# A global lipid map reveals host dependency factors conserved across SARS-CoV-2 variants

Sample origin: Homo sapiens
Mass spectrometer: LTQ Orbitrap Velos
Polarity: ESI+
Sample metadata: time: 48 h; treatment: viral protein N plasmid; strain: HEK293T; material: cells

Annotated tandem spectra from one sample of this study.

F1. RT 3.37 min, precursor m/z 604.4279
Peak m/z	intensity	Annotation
109.8804	38
114.0005	41
117.0917	129	C6H13O2+
129.1285	127	C8H17O+
131.0716	45
133.0864	999	C6H13O3+
173.1538	191	C10H21O2+
175.0102	37
177.1128	302	C8H17O4+
217.1809	74	C12H25O3+
510.5304	39
532.3705	42
557.0519	38
568.0681	37
Call: C28H62NO12+; most likely C28H58O12 as [M+NH4]+. No structure assigned. Estimated probability 0.97.
Structure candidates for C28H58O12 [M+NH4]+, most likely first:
- CCCCCCOCCOCCOCCOCCOCCOCCOCCOCCOCCOCCOCCO 0.47
- CCC(C)CCOCCOCCOCCOCCOCCOCCOCCOCCOCCOCCOCCO (in silico) 0.05
- not listed 0.48

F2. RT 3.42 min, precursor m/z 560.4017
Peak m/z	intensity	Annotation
117.0915	120	C6H13O2+
129.1281	108	C8H17O+
131.0704	35
133.0862	999	C6H13O3+
135.1020	27
173.1538	203	C10H21O2+
177.1124	268	C8H17O4+
198.0062	26
217.1810	80	C12H25O3+
221.1393	41	C10H21O5+
233.1655	27
315.2713	26
415.0573	28
462.9693	26
Call: C26H58NO11+; most likely C26H54O11 as [M+NH4]+. No structure assigned. Estimated probability 0.98.
Structure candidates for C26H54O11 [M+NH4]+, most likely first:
- CCCCCCOCCOCCOCCOCCOCCOCCOCCOCCOCCOCCO 0.45
- CCC(C)CCOCCOCCOCCOCCOCCOCCOCCOCCOCCOCCO (in silico) 0.05
- not listed 0.50

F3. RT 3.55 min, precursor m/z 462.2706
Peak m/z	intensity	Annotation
101.0599	24
111.0442	91	C6H7O2+
129.0549	80	C6H9O3+
155.0706	162	C8H11O3+
173.0812	240	C8H13O4+
211.1334	69	C12H19O3+
217.1074	216	C10H17O5+
255.1596	119	C14H23O4+
345.1552	94	C16H25O8+
401.2168	66	C20H33O8+ loss of C2H7NO
445.2439	999	C22H37O9+ loss of NH3
Call: C22H40NO9+; most likely C22H36O9 as [M+NH4]+. No structure assigned. Estimated probability 0.82.

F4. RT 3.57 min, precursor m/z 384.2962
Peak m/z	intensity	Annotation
117.0911	69	C6H13O2+
129.1276	149	C8H17O+
133.0861	999	C6H13O3+
173.1539	332	C10H21O2+
177.1124	365	C8H17O4+
195.1229	72	C8H19O5+
217.1799	74
221.1397	28
239.1495	56	C10H23O6+
279.2179	28
283.1756	201	C12H27O7+
323.2459	30
367.2695	230	C18H39O7+ loss of NH3
384.2926	35	C18H42NO7+ (precursor)
Call: C18H42NO7+; most likely C18H38O7 as [M+NH4]+. No structure assigned. Class: Organooxygen compounds. Estimated probability 0.99.
Structure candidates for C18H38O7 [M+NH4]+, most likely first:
- CCCCCCOCCOCCOCCOCCOCCOCCO 0.43
- CCC(C)CCOCCOCCOCCOCCOCCOCCO 0.08
- not listed 0.49

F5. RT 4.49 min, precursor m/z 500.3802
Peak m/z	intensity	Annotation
111.0069	41	C5H3O3+
113.1325	75	C8H17+
117.0910	130	C6H13O2+
133.0862	999	C6H13O3+
157.1594	66	C10H21O+
177.1128	286	C8H17O4+
191.8839	41
201.1848	248	C12H25O2+
207.8928	42
221.1382	94	C10H21O5+
245.2105	109	C14H29O3+
298.7961	41
371.2273	121	C16H35O9+
483.3521	123	C24H51O9+ loss of NH3
Call: C24H54NO9+; most likely C24H50O9 as [M+NH4]+. No structure assigned. Class: Organooxygen compounds. Estimated probability 0.98.
Structure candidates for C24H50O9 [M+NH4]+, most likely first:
- CCCCCCCCOCCOCCOCCOCCOCCOCCOCCOCCO 0.47
- CCCCC(CC)COCCOCCOCCOCCOCCOCCOCCOCCO 0.09
- not listed 0.44

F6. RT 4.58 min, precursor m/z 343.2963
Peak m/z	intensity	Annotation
132.0491	23
194.0110	32
240.2329	999	C15H30NO+
282.2438	105	C17H32NO2+ loss of C2H7NO
283.2751	34
298.1267	523
343.2964	573	C19H39N2O3+ (precursor)
Call: Ion formula C19H39N2O3+; adduct and structure open. Class: Carboxylic acids and derivatives. Estimated probability 0.99.

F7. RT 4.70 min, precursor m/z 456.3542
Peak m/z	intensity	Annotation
113.1328	73	C8H17+
117.0910	62	C6H13O2+
131.0712	20
133.0862	999	C6H13O3+
135.1023	22
157.1594	71	C10H21O+
177.1126	287	C8H17O4+
201.1853	168	C12H25O2+
221.1385	37
239.1486	28
245.2118	49	C14H29O3+
283.1764	26
327.2017	115	C14H31O8+
439.3279	78	C22H47O8+ loss of NH3
Call: C22H50NO8+; most likely C22H46O8 as [M+NH4]+. No structure assigned. Estimated probability 1.00.
Structure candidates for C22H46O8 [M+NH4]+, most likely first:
- CCCCCCCCOCCOCCOCCOCCOCCOCCOCCO 0.30
- CCCCC(CC)COCCOCCOCCOCCOCCOCCOCCO 0.04
- not listed 0.66

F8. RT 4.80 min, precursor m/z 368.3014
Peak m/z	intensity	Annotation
100.0213	50
108.0990	42
128.9539	127
133.0863	999	C6H13O3+
151.0967	43	C6H15O4+
157.1588	98	C10H21O+
177.1125	214	C8H17O4+
201.1853	159	C12H25O2+
213.8169	45
239.1489	294	C10H23O6+
309.2789	87
324.1578	49
351.2755	305	C18H39O6+ loss of NH3
368.3020	87	C18H42NO6+ (precursor)
Call: C18H42NO6+; most likely C18H38O6 as [M+NH4]+. No structure assigned. Class: Organooxygen compounds. Estimated probability 0.96.
Structure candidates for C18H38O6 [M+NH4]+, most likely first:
- 3,6,9,12,15-Pentaoxatricosan-1-ol, CCCCCCCCOCCOCCOCCOCCOCCO 0.44
- CC(C)CCCCCOCCOCCOCCOCCOCCO 0.08
- CCCCC(C)CCOCCOCCOCCOCCOCCO 0.08
- CCC(C)CCCCOCCOCCOCCOCCOCCO 0.05
- not listed 0.35

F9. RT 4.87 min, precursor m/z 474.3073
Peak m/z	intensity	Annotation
101.0600	150	C5H9O2+
111.0444	510	C6H7O2+
129.0551	740	C6H9O3+
141.0915	169	C8H13O2+
147.0657	225	C6H11O4+
193.1230	101	C12H17O2+
211.1336	999	C12H19O3+
229.1442	897	C12H21O4+
311.2229	58	C18H31O4+
329.2332	146	C18H33O5+
339.1813	174
357.1918	124	C18H29O7+
439.2703	188	C24H39O7+ loss of H2O + NH3
457.2810	305	C24H41O8+ loss of NH3
Call: Ion formula C24H44NO8+; adduct and structure open. Estimated probability 0.97.

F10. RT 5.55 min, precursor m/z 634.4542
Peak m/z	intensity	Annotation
100.0219	61
121.0647	141	C8H9O+
128.9541	83
133.0862	999	C6H13O3+
147.0807	65	C10H11O+
149.9314	75
165.0902	152
177.1123	206	C8H17O4+
191.1049	60
199.9933	62
247.2067	416	C17H27O+
291.2321	486	C19H31O2+
509.8616	61
569.4577	64
Call: [M+NH4]+ of C33H60O10: Nonoxynol-9, CCCCCCCCCc1ccc(OCCOCCOCCOCCOCCOCCOCCOCCOCCO)cc1, or an isomer much like it. Class: Phenol ethers. Estimated probability 0.94.
Structure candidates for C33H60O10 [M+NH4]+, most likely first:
- Nonoxynol-9, CCCCCCCCCc1ccc(OCCOCCOCCOCCOCCOCCOCCOCCOCCO)cc1 0.36
- CCC(C)CC(C)(CC)c1ccc(OCCOCCOCCOCCOCCOCCOCCOCCOCCO)cc1 0.06
- CCC(C)CCC(CC)c1ccc(OCCOCCOCCOCCOCCOCCOCCOCCOCCO)cc1 0.05
- CCCCCCC(C)(C)c1ccc(OCCOCCOCCOCCOCCOCCOCCOCCOCCO)cc1 0.04
- not listed 0.49

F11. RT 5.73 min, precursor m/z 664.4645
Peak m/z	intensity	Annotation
121.0651	180	C8H9O+
131.0705	80	C6H11O3+
133.0862	999	C6H13O3+
147.0803	109	C10H11O+
165.0916	246	C10H13O2+
175.0967	53	C8H15O4+
177.1125	306	C8H17O4+
191.1076	53	C12H15O2+
209.1169	94	C12H17O3+
211.1342	40
233.1907	414	C16H25O+
259.2063	56	C18H27O+
277.2168	754	C18H29O2+
321.2430	97	C20H33O3+
Call: C34H66NO11+; most likely C34H62O11 as [M+NH4]+. No structure assigned. Estimated probability 0.97.
Structure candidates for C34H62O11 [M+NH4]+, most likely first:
- Oxtoxynol-10, CC(C)(C)CC(C)(C)c1ccc(OCCOCCOCCOCCOCCOCCOCCOCCOCCOCCO)cc1 0.47
- CCCCCCCCc1ccc(OCCOCCOCCOCCOCCOCCOCCOCCOCCOCCO)cc1 0.09
- CCCCCC(C)(C)c1ccc(OCCOCCOCCOCCOCCOCCOCCOCCOCCOCCO)cc1 0.03
- not listed 0.41

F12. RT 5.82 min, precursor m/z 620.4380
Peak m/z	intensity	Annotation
121.0650	177	C8H9O+
131.0710	70	C6H11O3+
133.0862	999	C6H13O3+
147.0805	117	C10H11O+
165.0912	291	C10H13O2+
167.1079	48	C10H15O2+
177.1125	263	C8H17O4+
209.1178	127	C12H17O3+
233.1903	435	C16H25O+
259.2056	71	C18H27O+
277.2167	773	C18H29O2+
321.2422	94	C20H33O3+
491.2886	47
603.4125	62	C32H59O10+ loss of NH3
Call: C32H62NO10+; most likely C32H58O10 as [M+NH4]+. No structure assigned. Estimated probability 1.00.
Structure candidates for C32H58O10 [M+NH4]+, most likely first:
- Igepal CA, CC(C)(C)CC(C)(C)c1ccc(OCCOCCOCCOCCOCCOCCOCCOCCOCCO)cc1 0.44
- CCCCCCCCc1ccc(OCCOCCOCCOCCOCCOCCOCCOCCOCCO)cc1 0.14
- not listed 0.42

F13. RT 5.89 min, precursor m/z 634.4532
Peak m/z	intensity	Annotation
121.0650	231	C8H9O+
131.0706	91	C6H11O3+
133.0862	999	C6H13O3+
147.0800	140	C10H11O+
165.0921	224	C10H13O2+
177.1128	267	C8H17O4+
209.1164	106
247.2059	516	C17H27O+
291.2334	565
391.4103	56
398.8431	56
413.7763	53
532.3738	51
533.4823	73
Call: [M+NH4]+ of C33H60O10: Nonoxynol-9, CCCCCCCCCc1ccc(OCCOCCOCCOCCOCCOCCOCCOCCOCCO)cc1, or an isomer much like it. Class: Phenol ethers. Estimated probability 0.98.
Structure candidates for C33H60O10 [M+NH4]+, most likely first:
- Nonoxynol-9, CCCCCCCCCc1ccc(OCCOCCOCCOCCOCCOCCOCCOCCOCCO)cc1 0.37
- CCC(C)CC(C)(CC)c1ccc(OCCOCCOCCOCCOCCOCCOCCOCCOCCO)cc1 0.06
- CCC(C)CCC(CC)c1ccc(OCCOCCOCCOCCOCCOCCOCCOCCOCCO)cc1 0.05
- CCCCCCC(C)(C)c1ccc(OCCOCCOCCOCCOCCOCCOCCOCCOCCO)cc1 0.04
- not listed 0.48

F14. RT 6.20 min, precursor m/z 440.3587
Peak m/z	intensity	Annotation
97.1013	22
99.1168	34
117.0914	44	C6H13O2+
133.0861	999	C6H13O3+
141.1638	72	C10H21+
177.1124	293	C8H17O4+
185.1905	46	C12H25O+
195.1228	68	C8H19O5+
221.1391	23
229.2165	103	C14H29O2+
239.1493	54	C10H23O6+
273.2434	30
283.1756	200	C12H27O7+
423.3321	135	C22H47O7+ loss of NH3
Call: C22H50NO7+; most likely C22H46O7 as [M+NH4]+. No structure assigned. Estimated probability 1.00.
Structure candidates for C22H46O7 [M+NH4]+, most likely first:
- CCCCCCCCCCOCCOCCOCCOCCOCCOCCO 0.48
- CC(C)CCCCCCCOCCOCCOCCOCCOCCOCCO 0.05
- not listed 0.47

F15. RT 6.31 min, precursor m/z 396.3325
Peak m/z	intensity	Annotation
99.1164	28
104.0401	29
133.0862	999	C6H13O3+
141.1634	47	C10H21+
151.0973	124	C6H15O4+
177.1123	245	C8H17O4+
185.1904	58	C12H25O+
195.1226	104	C8H19O5+
221.1381	26
229.2163	83
239.1497	403	C10H23O6+
335.2812	48
357.9940	30
379.3062	194	C20H43O6+ loss of NH3
Call: C20H46NO6+; most likely C20H42O6 as [M+NH4]+. No structure assigned. Estimated probability 0.99.
Structure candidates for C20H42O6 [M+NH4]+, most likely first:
- 2-[2-[2-[2-(2-decoxyethoxy)ethoxy]ethoxy]ethoxy]ethanol, CCCCCCCCCCOCCOCCOCCOCCOCCO 0.46
- CCCCCC(C)CCCOCCOCCOCCOCCOCCO 0.05
- CCCCCCC(C)CCOCCOCCOCCOCCOCCO 0.05
- CC(C)CCCCCCCOCCOCCOCCOCCOCCO 0.04
- CCCCCCCC(C)COCCOCCOCCOCCOCCO 0.03
- not listed 0.37

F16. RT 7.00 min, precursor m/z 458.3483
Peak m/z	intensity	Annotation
121.0649	666	C8H9O+
133.0862	917
147.0801	103	C10H11O+
165.0913	830	C10H13O2+
177.1127	155
209.1173	343	C12H17O3+
227.1286	80	C12H19O4+
247.2061	319	C17H27O+
271.1534	82	C14H23O5+
291.2321	505
315.1805	999	C16H27O6+
340.1795	47
378.2538	90
441.3214	115	C25H45O6+ loss of NH3
Call: C25H48NO6+; most likely C25H44O6 as [M+NH4]+. No structure assigned. Estimated probability 0.99.
Structure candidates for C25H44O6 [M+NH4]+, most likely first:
- CCCCCCC(C)(C)c1ccc(OCCOCCOCCOCCOCCO)cc1 0.43
- CCCCCCCCCc1ccc(OCCOCCOCCOCCOCCO)cc1 0.11
- CCCCCC(C)(CC)c1ccc(OCCOCCOCCOCCOCCO)cc1 0.04
- CCC(C)CCC(CC)c1ccc(OCCOCCOCCOCCOCCO)cc1 0.04
- not listed 0.38

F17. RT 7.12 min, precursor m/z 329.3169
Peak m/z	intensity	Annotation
268.2640	999	C17H34NO+ loss of C2H7NO
329.3187	157	C19H41N2O2+ (precursor)
Call: Ion formula C19H41N2O2+; adduct and structure open. Estimated probability 0.95.
Structure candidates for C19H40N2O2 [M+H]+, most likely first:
- N,N-dimethyl-3-(tetradecanoylamino)propan-1-amine oxide, CCCCCCCCCCCCCC(=O)NCCC[N+](C)(C)[O-] 0.28
- not listed 0.72

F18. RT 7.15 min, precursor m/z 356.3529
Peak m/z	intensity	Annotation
180.1567	62
255.1393	109
274.1868	74
282.3228	128
295.2551	234
297.3646	91
298.2802	68
299.3544	62
314.2795	80
320.1971	71
328.3676	66
329.3666	86
338.3423	999	C22H44NO+ loss of H2O
339.3063	264
Call: Ion formula C22H46NO2+; adduct and structure open. Estimated probability 0.96.

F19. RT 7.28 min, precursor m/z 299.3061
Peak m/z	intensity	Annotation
268.2641	999	C17H34NO+ loss of CH5N
282.2797	164	C18H36NO+ loss of NH3
299.3062	766	C18H39N2O+ (precursor)
Call: C18H39N2O+; most likely C18H38N2O as [M+H]+. No structure assigned. Estimated probability 1.00.
Structure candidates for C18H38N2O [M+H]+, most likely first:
- N-[3-(methylamino)propyl]tetradecanamide, CCCCCCCCCCCCCC(=O)NCCCNC 0.39
- not listed 0.61

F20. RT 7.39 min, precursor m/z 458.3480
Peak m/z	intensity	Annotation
121.0649	738	C8H9O+
133.0862	914
147.0811	104	C10H11O+
165.0913	813	C10H13O2+
177.1121	242
188.8137	71
209.1179	363	C12H17O3+
227.1260	62
247.2065	304	C17H27O+
271.1549	115	C14H23O5+
291.2328	463
314.2030	63
315.1807	999	C16H27O6+
404.0704	60
Call: C25H48NO6+; most likely C25H44O6 as [M+NH4]+. No structure assigned. Estimated probability 0.99.
Structure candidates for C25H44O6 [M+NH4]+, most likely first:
- CCCCCCC(C)(C)c1ccc(OCCOCCOCCOCCOCCO)cc1 0.43
- CCCCCCCCCc1ccc(OCCOCCOCCOCCOCCO)cc1 0.11
- CCCCCC(C)(CC)c1ccc(OCCOCCOCCOCCOCCO)cc1 0.04
- CCC(C)CCC(CC)c1ccc(OCCOCCOCCOCCOCCO)cc1 0.04
- not listed 0.38
